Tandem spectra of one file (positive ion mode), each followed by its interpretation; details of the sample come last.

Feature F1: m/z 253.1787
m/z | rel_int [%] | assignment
207.1380 | 100 | C13H19O2+ (C2H6O lost)
79.0541 | 51 | C6H7+ (C9H18O3 lost)
93.0694 | 45 | C7H9+ (C8H16O3 lost)
109.0671 | 45 | 
147.1156 | 43 | C11H15+ (C4H10O3 lost)
171.1174 | 31 | C13H15+ (C2H10O3 lost)
123.0804 | 24 | C8H11O+ (C7H14O2 lost)
208.1402 | 22 | 
189.1254 | 19 | C13H17O+ (C2H8O2 lost)
148.1183 | 16 | 
95.0853 | 16 | C7H11+ (C8H14O3 lost)
81.0330 | 15 | C5H5O+ (C10H20O2 lost)
105.0705 | 15 | C8H9+ (C7H16O3 lost)
119.0858 | 11 | C9H11+ (C6H14O3 lost)
190.1272 | 11 | 
161.1322 | 11 | C12H17+ (C3H8O3 lost)
163.1106 | 10 | C11H15O+ (C4H10O2 lost)
107.0871 | 9 | 
147.0928 | 9 | 
95.0593 | 8 | 
139.0866 | 8 | 
91.0479 | 8 | 
95.0441 | 8 | 
97.0656 | 7 | C6H9O+ (C9H16O2 lost)
189.0906 | 7 | 
85.0576 | 7 | 
93.0498 | 7 | 
198.0137 | 6 | 
-> Ion formula C15H25O3+; adduct and structure open. Confidence 1.00. tR 426 s.
Candidates for C15H24O3 [M+H]+, with the chance of each: 0.07 ethyl 8-(5-oxocyclopenten-1-yl)octanoate, CCOC(=O)CCCCCCCC1=CCCC1=O (in silico) | 0.05 ethyl 7-(6-oxocyclohexen-1-yl)heptanoate, CCOC(=O)CCCCCCC1=CCCCC1=O | 0.88 something else

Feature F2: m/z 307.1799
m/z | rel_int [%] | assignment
307.1798 | 100 | C20H23N2O+ (precursor)
161.1321 | 48 | C12H17+ (C8H6N2O lost)
147.0547 | 9 | C8H7N2O+ (C12H16 lost)
162.1340 | 5 | 
146.1077 | 4 | 
131.0839 | 2 | C10H11+ (C10H12N2O lost)
148.0581 | 1 | 
-> Ion formula C20H23N2O+; adduct and structure open. Confidence 1.00. tR 496 s.

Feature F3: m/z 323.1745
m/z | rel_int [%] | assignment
161.1315 | 100 | C12H17+ (C8H6N2O2 lost)
323.1724 | 35 | C20H23N2O2+ (precursor)
267.1118 | 16 | C16H15N2O2+ (C4H8 lost)
146.1115 | 8 | 
105.0695 | 8 | C8H9+
162.1337 | 7 | 
229.9795 | 5 | 
117.0908 | 5 | C6H13O2+
115.0518 | 5 | 
103.0546 | 4 | 
228.8994 | 4 | 
239.0424 | 4 | 
257.1851 | 4 | 
162.0036 | 3 | 
306.1799 | 3 | 
277.1688 | 3 | 
211.1094 | 3 | 
296.9906 | 3 | 
275.2016 | 3 | 
269.1169 | 3 | 
279.9200 | 3 | 
303.2219 | 3 | 
268.1064 | 3 | 
163.0479 | 2 | 
267.0779 | 2 | 
280.9102 | 2 | 
308.1942 | 2 | 
-> C20H23N2O2+; most likely C20H22N2O2 as [M+H]+. No structure assigned. Confidence 0.93. tR 401 s.
Candidates for C20H22N2O2 [M+H]+, with the chance of each: 0.10 4-[2-(4-tert-butylphenyl)ethoxy]-1H-quinazolin-2-one, CC(C)(C)c1ccc(CCOc2nc(=O)[nH]c3ccccc23)cc1 | 0.05 CC(C)(C)c1ccc(CCOc2ncnc3cc(O)ccc23)cc1 (in silico) | 0.03 CC(C)(C)c1ccc(CCn2c(=O)[nH]c3ccccc3c2=O)cc1 (in silico) | 0.82 something else

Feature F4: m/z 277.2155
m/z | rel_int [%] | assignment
277.2146 | 100 | C18H29O2+ (precursor)
135.1174 | 39 | C10H15+ (C8H14O2 lost)
121.0991 | 18 | 
107.0855 | 17 | C8H11+ (C10H18O2 lost)
149.1343 | 15 | 
93.0706 | 11 | C7H9+ (C11H20O2 lost)
221.1597 | 8 | 
91.0529 | 7 | C7H7+ (C11H22O2 lost)
125.0944 | 5 | C8H13O+ (C10H16O lost)
259.2031 | 5 | C18H27O+ (H2O lost)
133.0993 | 5 | C10H13+ (C8H16O2 lost)
97.1000 | 4 | C7H13+ (C11H16O2 lost)
171.1187 | 4 | 
136.1222 | 4 | 
117.0682 | 4 | C9H9+ (C9H20O2 lost)
239.1548 | 4 | 
105.0731 | 3 | 
83.0839 | 3 | C6H11+ (C12H18O2 lost)
207.1383 | 3 | C13H19O2+ (C5H10 lost)
240.0839 | 3 | 
79.0545 | 3 | C6H7+ (C12H22O2 lost)
119.0814 | 3 | 
149.0981 | 3 | 
175.1139 | 3 | 
151.1447 | 3 | 
122.1050 | 3 | 
201.0376 | 3 | 
81.0669 | 2 | 
-> Ion formula C18H29O2+; adduct and structure open. Confidence 0.99. tR 411 s.

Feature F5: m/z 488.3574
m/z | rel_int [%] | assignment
471.3300 | 100 | C26H47O7+ (NH3 lost)
488.3582 | 71 | C26H50NO7+ (precursor)
277.2187 | 33 | 
359.2066 | 31 | C18H31O7+ (C8H19N lost)
472.3339 | 26 | 
233.1845 | 21 | 
133.0870 | 21 | 
177.1130 | 15 | 
121.0618 | 14 | 
147.0797 | 13 | C10H11O+
360.2059 | 11 | 
89.0599 | 9 | 
165.0920 | 7 | C10H13O2+
473.3290 | 5 | 
278.2298 | 5 | C14H32NO4+
209.1152 | 5 | C12H17O3+
446.2462 | 4 | 
474.3418 | 4 | 
191.1028 | 4 | 
485.2455 | 4 | 
133.0579 | 3 | 
313.2796 | 3 | 
189.0964 | 3 | 
472.4191 | 3 | 
135.0997 | 3 | 
218.9926 | 3 | 
144.0952 | 3 | 
322.2552 | 3 | 
-> Ion formula C26H50NO7+; adduct and structure open. Likely class: Benzene and substituted derivatives. Confidence 0.99. tR 486 s.

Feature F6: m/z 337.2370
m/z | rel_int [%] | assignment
291.1946 | 100 | C18H27O3+ (C2H6O lost)
223.1319 | 26 | C13H19O3+ (C7H14O lost)
319.2270 | 15 | C20H31O3+ (H2O lost)
292.2039 | 12 | 
273.1857 | 8 | C18H25O2+ (C2H8O2 lost)
217.1439 | 7 | C11H21O4+ (C9H12 lost)
125.0943 | 6 | C8H13O+
320.2265 | 6 | 
109.1018 | 5 | C8H13+
121.1003 | 4 | C9H13+
245.1875 | 4 | 
105.0691 | 4 | 
205.1220 | 3 | 
224.1420 | 3 | 
177.0432 | 3 | 
117.0696 | 3 | 
119.0831 | 3 | 
293.2061 | 3 | 
145.1015 | 3 | 
249.1458 | 3 | 
263.2017 | 3 | 
131.0814 | 3 | 
193.1239 | 2 | 
139.0978 | 2 | 
299.9751 | 2 | 
189.1159 | 2 | 
293.9444 | 2 | 
85.0659 | 2 | 
-> Ion formula C20H33O4+; adduct and structure open. Confidence 0.99. tR 500 s.

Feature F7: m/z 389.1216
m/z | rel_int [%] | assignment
389.1227 | 100 | C20H21O8+ (precursor)
359.0743 | 26 | C18H15O8+ (C2H6 lost)
341.0666 | 7 | C18H13O7+ (C2H8O lost)
374.0979 | 6 | 
360.0795 | 5 | 
197.0044 | 4 | 
342.0691 | 3 | 
356.0883 | 3 | 
343.0492 | 2 | 
373.0927 | 2 | C19H17O8+ (CH4 lost)
169.0176 | 2 | 
316.0539 | 2 | 
344.0534 | 1 | 
328.0902 | 1 | 
361.0765 | 1 | 
227.0513 | 1 | 
317.0574 | 1 | 
345.0988 | 1 | C18H17O7+ (C2H4O lost)
215.0111 | 1 | 
163.0736 | 1 | C10H11O2+
313.0716 | 1 | C17H13O6+ (C3H8O2 lost)
331.0759 | 1 | 
287.0488 | 1 | 
326.9939 | 1 | 
325.2012 | 1 | 
345.0585 | 1 | 
316.0920 | 1 | 
387.2221 | 1 | 
-> Tentative: 5-Demethylnobiletin (C20H20O8, [M+H]+), COc1ccc(-c2cc(=O)c3c(O)c(OC)c(OC)c(OC)c3o2)cc1OC, or a close isomer. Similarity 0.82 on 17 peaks. tR 361 s.

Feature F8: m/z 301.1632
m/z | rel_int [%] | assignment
181.1214 | 100 | C11H17O2+ (C4H8O4 lost)
163.0746 | 96 | C10H11O2+ (C5H14O4 lost)
241.1418 | 91 | C13H21O4+ (C2H4O2 lost)
135.0805 | 81 | C9H11O+ (C6H14O5 lost)
107.0843 | 39 | C8H11+ (C7H14O6 lost)
209.1165 | 38 | C12H17O3+ (C3H8O3 lost)
269.1374 | 34 | C14H21O5+ (CH4O lost)
242.1445 | 16 | 
164.0800 | 12 | 
195.1012 | 12 | C11H15O3+ (C4H10O3 lost)
182.1246 | 11 | 
167.1049 | 11 | C10H15O2+ (C5H10O4 lost)
210.1183 | 11 | 
270.1416 | 10 | 
191.1055 | 10 | C12H15O2+ (C3H10O4 lost)
136.0810 | 6 | 
117.0681 | 6 | C9H9+ (C6H16O6 lost)
163.0479 | 5 | 
145.0633 | 5 | C10H9O+ (C5H16O5 lost)
153.0943 | 5 | 
108.0902 | 3 | 
227.1255 | 3 | 
196.1053 | 3 | 
237.1096 | 3 | 
125.0584 | 3 | 
91.0546 | 2 | 
268.0695 | 2 | 
123.0824 | 2 | 
-> C15H25O6+; most likely C15H24O6 as [M+H]+. No structure assigned. Confidence 0.97. tR 341 s.

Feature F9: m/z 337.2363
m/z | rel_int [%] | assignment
291.1938 | 100 | C18H27O3+ (C2H6O lost)
113.0599 | 81 | C6H9O2+
319.2235 | 47 | C20H31O3+ (H2O lost)
273.1837 | 42 | C18H25O2+ (C2H8O2 lost)
292.1991 | 25 | 
109.0650 | 24 | C7H9O+
95.0481 | 22 | C6H7O+
274.1940 | 11 | 
135.0768 | 11 | 
217.1600 | 11 | 
255.1800 | 8 | 
91.0536 | 7 | C7H7+
161.0970 | 6 | C11H13O+ (C9H20O3 lost)
107.0502 | 6 | C7H7O+
161.0534 | 5 | 
81.0695 | 5 | C6H9+
159.1152 | 5 | C12H15+ (C8H18O4 lost)
199.1120 | 5 | 
111.0801 | 5 | C7H11O+
147.1179 | 5 | 
135.1140 | 4 | 
147.0843 | 4 | 
173.1552 | 4 | 
320.2388 | 4 | 
96.0516 | 4 | 
177.1268 | 4 | C12H17O+ (C8H16O3 lost)
154.0958 | 4 | 
173.1298 | 4 | 
-> Ion formula C20H33O4+; adduct and structure open. Confidence 0.96. tR 431 s.

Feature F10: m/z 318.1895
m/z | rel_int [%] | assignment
269.1380 | 100 | C14H21O5+ (CH7NO lost)
241.1406 | 64 | C13H21O4+ (C2H7NO2 lost)
163.0739 | 59 | C10H11O2+ (C5H17NO4 lost)
181.1216 | 53 | C11H17O2+ (C4H11NO4 lost)
135.0799 | 45 | C9H11O+ (C6H17NO5 lost)
270.1402 | 24 | 
107.0836 | 21 | C8H11+
209.1168 | 18 | C12H17O3+ (C3H11NO3 lost)
167.1066 | 17 | C10H15O2+ (C5H13NO4 lost)
195.0999 | 13 | 
255.1194 | 10 | C13H19O5+ (C2H9NO lost)
242.1430 | 10 | 
191.1043 | 7 | C12H15O2+ (C3H13NO4 lost)
227.1261 | 6 | C12H19O4+ (C3H9NO2 lost)
182.1266 | 6 | 
164.0754 | 5 | 
210.1226 | 4 | 
136.0811 | 4 | 
271.1507 | 4 | 
153.0915 | 3 | 
137.0866 | 3 | 
177.0883 | 3 | 
256.1242 | 3 | 
117.0698 | 2 | 
108.0853 | 2 | 
301.1652 | 2 | 
192.1089 | 2 | 
-> C15H28NO6+; most likely C15H24O6 as [M+NH4]+. No structure assigned. Confidence 0.96. tR 348 s.

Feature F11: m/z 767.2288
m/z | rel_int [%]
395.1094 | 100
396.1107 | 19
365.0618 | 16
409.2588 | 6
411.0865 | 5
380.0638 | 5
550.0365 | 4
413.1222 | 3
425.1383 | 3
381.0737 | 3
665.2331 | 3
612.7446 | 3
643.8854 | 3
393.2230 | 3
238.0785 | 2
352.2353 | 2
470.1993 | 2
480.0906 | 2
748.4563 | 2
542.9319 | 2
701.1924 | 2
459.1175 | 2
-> Ion formula C40H40NaO14+; adduct and structure open. Likely class: Flavonoids. Confidence 1.00. tR 344 s.

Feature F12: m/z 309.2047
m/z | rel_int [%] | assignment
291.1939 | 100 | C18H27O3+ (H2O lost)
223.1332 | 18 | C13H19O3+ (C5H10O lost)
292.1956 | 13 | 
273.1795 | 10 | 
131.0819 | 8 | 
211.1328 | 6 | C12H19O3+ (C6H10O lost)
125.0951 | 5 | C8H13O+ (C10H16O3 lost)
107.0856 | 5 | C8H11+
189.1184 | 4 | 
109.1001 | 4 | 
309.2010 | 4 | 
83.0857 | 3 | 
224.1417 | 3 | 
293.1902 | 3 | 
193.1198 | 3 | 
204.0116 | 3 | 
93.0676 | 2 | 
263.1969 | 2 | 
-> Ion formula probably C18H29O4+. Confidence 0.81. tR 388 s.

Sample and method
Sample origin: Citrus sinensis
Mass spectrometer: maXis 4G
Extract: ethanol (100%)
Material: leaf
Data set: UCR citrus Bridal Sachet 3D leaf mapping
Tags: citrus, orange, HLB, greening, leaf
